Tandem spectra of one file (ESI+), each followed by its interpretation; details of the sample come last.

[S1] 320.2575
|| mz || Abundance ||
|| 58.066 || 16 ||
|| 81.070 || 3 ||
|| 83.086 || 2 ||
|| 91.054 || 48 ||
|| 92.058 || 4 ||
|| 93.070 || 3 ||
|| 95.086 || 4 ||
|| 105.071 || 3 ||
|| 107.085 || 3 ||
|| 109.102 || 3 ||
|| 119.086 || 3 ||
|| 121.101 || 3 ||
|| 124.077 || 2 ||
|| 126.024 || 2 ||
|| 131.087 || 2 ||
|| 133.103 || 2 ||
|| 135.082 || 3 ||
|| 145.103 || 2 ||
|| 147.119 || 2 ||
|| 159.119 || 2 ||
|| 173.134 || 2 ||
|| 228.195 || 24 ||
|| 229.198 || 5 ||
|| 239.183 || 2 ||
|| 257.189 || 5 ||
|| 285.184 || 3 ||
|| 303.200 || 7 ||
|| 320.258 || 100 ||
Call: C20H34NO2+; most likely C20H34NO2 as [M]+. No structure assigned. tR 218 s.
Structure candidates for C20H34NO2 [M]+, most likely first: C[N+](C)(CCCCCCCCCCC(=O)O)Cc1ccccc1 (in silico) (17%); none of these (83%)

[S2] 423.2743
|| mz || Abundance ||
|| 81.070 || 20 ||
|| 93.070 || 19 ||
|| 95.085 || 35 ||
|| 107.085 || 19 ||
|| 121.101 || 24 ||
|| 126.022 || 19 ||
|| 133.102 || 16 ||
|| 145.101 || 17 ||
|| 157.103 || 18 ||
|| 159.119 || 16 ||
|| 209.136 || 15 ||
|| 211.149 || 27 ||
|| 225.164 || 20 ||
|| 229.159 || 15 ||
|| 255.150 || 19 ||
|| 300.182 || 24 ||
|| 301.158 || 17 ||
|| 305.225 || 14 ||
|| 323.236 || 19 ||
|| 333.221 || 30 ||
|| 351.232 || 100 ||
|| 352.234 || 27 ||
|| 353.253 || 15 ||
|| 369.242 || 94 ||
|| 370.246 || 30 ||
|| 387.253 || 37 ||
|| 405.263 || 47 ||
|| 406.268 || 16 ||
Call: Fragments: 405.263 C24H37O5+, 369.242 C24H33O3+, 351.232 C24H31O2+. Ion formula C24H39O6+; adduct and structure open. tR 212 s.

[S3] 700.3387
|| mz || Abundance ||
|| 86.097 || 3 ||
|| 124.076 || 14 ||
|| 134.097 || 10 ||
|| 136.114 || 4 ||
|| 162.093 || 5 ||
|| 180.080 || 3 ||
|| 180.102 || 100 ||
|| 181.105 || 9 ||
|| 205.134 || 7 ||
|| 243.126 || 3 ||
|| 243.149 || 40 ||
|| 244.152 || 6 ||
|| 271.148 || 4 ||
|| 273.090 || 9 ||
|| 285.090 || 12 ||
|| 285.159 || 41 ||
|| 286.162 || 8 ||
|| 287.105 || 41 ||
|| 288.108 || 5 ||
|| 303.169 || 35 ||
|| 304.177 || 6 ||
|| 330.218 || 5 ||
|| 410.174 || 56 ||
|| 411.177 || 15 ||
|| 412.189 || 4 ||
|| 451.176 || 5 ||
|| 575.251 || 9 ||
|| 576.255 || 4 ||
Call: C35H50N5O8S+; most likely C35H49N5O8S as [M+H]+. No structure assigned. tR 219 s.
Structure candidates for C35H49N5O8S [M+H]+, most likely first: CCC1=C(C)C(Cc2[nH]c(Cc3[nH]c(CC4NC(=O)C(C)=C4CC)c(C)c3CCC(=O)O)c(CCC(=O)NCCS(=O)(=O)O)c2C)NC1=O (in silico) (6%); CCC1=C(C)C(Cc2[nH]c(Cc3[nH]c(CC4NC(=O)C(C)=C4CC)c(C)c3CCC(=O)NCCS(=O)(=O)O)c(CCC(=O)O)c2C)NC1=O (in silico) (5%); none of these (89%)

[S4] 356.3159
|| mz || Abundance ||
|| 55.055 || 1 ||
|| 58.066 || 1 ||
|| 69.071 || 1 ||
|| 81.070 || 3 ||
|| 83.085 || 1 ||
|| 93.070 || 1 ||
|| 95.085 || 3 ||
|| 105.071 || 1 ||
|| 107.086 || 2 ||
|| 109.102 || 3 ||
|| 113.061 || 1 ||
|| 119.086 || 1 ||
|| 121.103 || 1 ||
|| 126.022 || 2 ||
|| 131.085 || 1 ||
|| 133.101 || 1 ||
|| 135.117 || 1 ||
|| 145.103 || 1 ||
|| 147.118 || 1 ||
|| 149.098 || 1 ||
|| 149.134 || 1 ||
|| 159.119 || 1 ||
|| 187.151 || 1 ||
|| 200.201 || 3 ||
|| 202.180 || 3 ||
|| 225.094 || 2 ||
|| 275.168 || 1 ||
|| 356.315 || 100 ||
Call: Ion formula C21H42NO3+; adduct and structure open. tR 211 s.

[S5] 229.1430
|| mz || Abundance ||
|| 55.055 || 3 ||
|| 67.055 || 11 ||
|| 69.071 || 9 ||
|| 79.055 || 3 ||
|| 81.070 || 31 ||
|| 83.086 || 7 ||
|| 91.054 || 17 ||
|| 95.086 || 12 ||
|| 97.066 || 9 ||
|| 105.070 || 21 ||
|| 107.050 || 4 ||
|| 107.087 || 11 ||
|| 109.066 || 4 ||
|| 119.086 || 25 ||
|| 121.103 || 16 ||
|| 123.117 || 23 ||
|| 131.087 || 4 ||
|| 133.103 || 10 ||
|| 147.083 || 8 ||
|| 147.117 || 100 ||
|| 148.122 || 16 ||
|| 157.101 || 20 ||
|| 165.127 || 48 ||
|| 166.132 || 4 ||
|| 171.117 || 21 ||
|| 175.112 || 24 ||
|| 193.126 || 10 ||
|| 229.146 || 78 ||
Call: Unassigned. tR 214 s.

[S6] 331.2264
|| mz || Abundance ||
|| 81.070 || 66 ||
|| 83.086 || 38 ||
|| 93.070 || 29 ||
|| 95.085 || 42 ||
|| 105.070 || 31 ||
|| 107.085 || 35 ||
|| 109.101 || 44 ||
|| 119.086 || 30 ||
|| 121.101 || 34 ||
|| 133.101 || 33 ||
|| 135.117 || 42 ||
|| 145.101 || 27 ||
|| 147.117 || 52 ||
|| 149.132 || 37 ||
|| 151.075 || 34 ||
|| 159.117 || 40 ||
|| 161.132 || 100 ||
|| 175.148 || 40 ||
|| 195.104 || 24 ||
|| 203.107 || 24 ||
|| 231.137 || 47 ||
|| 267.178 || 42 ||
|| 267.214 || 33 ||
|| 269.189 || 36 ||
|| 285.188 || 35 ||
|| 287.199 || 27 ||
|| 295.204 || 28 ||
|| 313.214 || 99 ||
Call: Unassigned. tR 216 s.

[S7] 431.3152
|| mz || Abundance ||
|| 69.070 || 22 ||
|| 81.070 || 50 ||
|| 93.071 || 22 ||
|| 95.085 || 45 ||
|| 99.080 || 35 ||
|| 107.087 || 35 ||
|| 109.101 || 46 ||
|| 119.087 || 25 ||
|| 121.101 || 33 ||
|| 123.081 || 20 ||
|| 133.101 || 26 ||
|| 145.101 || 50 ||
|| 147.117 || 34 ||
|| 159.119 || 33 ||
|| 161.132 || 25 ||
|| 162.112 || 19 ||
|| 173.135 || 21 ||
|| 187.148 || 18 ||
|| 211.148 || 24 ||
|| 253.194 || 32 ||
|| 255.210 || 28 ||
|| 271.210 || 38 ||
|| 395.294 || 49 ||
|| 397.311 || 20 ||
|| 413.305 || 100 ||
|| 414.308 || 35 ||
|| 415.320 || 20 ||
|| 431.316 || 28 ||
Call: Ion formula C27H43O4+; adduct and structure open. Likely class: Steroids and steroid derivatives. tR 220 s.

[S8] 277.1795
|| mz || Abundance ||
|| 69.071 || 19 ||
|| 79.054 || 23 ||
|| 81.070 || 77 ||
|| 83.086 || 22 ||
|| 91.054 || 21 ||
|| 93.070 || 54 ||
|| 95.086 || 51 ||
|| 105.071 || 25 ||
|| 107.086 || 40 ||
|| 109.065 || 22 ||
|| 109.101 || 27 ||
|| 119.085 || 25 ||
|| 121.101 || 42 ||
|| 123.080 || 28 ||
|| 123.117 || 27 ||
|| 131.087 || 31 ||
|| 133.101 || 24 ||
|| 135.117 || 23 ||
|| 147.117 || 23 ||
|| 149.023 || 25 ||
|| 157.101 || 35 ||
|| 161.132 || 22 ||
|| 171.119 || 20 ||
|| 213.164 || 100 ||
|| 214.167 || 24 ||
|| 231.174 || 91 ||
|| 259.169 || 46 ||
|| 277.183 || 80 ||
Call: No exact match. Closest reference: a known compound, C=C1CCC2C(C)(C(=O)O)CCCC2(C)C1CCC(=CCO)CO ([M+H-H2O]+ 319.2268), shifted by -42.0470 (-C3H6). That gives C17H25O3+. The formula is firmer than the structure. tR 215 s.

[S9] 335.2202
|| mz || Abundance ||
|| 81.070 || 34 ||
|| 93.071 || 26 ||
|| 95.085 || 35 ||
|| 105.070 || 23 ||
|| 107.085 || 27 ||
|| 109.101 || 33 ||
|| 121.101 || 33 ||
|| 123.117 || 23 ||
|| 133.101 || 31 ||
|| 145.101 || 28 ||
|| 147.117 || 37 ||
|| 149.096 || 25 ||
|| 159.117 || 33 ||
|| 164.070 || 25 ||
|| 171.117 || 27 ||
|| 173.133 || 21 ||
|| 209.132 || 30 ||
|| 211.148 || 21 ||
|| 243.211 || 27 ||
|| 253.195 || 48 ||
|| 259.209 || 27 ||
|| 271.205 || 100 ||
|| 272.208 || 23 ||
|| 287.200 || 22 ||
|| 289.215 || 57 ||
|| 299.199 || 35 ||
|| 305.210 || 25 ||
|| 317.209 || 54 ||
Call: C20H31O4+; most likely C20H30O4 as [M+H]+. No structure assigned. tR 215 s.
Structure candidates for C20H30O4 [M+H]+, most likely first: C=CC1(C)CC(O)C2(CCC3C(C)(C(=O)O)CCCC3(C)C2=O)C1 (9%); 8alpha-8-Hydroxy-12-oxo-13-abieten-18-oic acid, CC(C)C1=CC2(O)CCC3C(C)(C(=O)O)CCCC3(C)C2CC1=O (7%); none of these (84%)

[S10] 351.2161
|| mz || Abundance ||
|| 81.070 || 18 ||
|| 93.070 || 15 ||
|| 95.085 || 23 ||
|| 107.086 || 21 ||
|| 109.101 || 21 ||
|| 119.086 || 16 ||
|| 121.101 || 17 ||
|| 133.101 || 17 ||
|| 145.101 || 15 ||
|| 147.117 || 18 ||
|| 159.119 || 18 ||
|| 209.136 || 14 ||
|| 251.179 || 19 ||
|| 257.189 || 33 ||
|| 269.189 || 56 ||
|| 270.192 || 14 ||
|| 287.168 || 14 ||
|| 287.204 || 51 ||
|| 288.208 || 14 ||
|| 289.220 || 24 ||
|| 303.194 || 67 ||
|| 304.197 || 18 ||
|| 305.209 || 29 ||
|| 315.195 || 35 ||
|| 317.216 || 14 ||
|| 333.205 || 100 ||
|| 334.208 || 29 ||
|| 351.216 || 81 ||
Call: C20H31O5+; most likely C20H30O5 as [M+H]+. No structure assigned. tR 211 s.

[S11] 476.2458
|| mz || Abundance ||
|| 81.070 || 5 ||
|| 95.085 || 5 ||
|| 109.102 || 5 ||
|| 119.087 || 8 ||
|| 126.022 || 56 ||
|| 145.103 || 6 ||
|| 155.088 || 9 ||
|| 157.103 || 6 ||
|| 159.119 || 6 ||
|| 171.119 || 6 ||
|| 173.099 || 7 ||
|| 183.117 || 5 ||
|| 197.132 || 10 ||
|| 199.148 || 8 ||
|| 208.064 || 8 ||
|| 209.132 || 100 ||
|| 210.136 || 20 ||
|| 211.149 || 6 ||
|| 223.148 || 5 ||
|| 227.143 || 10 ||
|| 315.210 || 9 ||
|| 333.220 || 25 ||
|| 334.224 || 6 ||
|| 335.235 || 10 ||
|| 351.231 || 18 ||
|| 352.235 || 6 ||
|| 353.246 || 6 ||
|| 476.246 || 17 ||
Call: Ion formula C26H38NO5S+; adduct and structure open. Likely class: Steroids and steroid derivatives. tR 214 s.

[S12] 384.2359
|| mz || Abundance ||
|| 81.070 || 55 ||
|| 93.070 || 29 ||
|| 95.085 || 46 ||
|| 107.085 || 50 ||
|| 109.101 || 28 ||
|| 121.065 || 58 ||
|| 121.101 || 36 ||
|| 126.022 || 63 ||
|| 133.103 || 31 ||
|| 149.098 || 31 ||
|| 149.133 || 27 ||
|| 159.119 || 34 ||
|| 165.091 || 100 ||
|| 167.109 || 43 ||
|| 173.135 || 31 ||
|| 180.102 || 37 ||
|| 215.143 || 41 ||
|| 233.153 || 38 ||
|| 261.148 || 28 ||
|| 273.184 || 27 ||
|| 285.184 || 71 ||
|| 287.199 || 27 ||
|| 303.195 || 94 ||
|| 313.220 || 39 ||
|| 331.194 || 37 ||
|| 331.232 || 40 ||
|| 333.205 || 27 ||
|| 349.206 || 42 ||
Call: Assigned ions: 303.195 C19H27O3+, 165.091 C10H13O2+. Ion formula C20H34NO6+; adduct and structure open. tR 217 s.

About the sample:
Source: Mus musculus
Mass spectrometer: Q-Exactive
Preparation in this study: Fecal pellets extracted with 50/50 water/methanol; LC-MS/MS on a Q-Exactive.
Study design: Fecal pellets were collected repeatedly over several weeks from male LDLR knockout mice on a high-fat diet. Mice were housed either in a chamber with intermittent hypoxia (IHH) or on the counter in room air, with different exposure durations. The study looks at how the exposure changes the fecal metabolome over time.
Medium: high-fat diet
Material: feces
Dose: 6 weeks
Treatment: room air control
Latitude and longitude as deposited: 32.84 N, 117.26 W
Extract: 50/50 water/methanol
Genotype: LDLR knockout
Setting: On counter
Time: collection 6
Cage: 7
Dataset: Mouse Fecal Metabolites
Keywords: Mouse, Fecal, Feces
Accession: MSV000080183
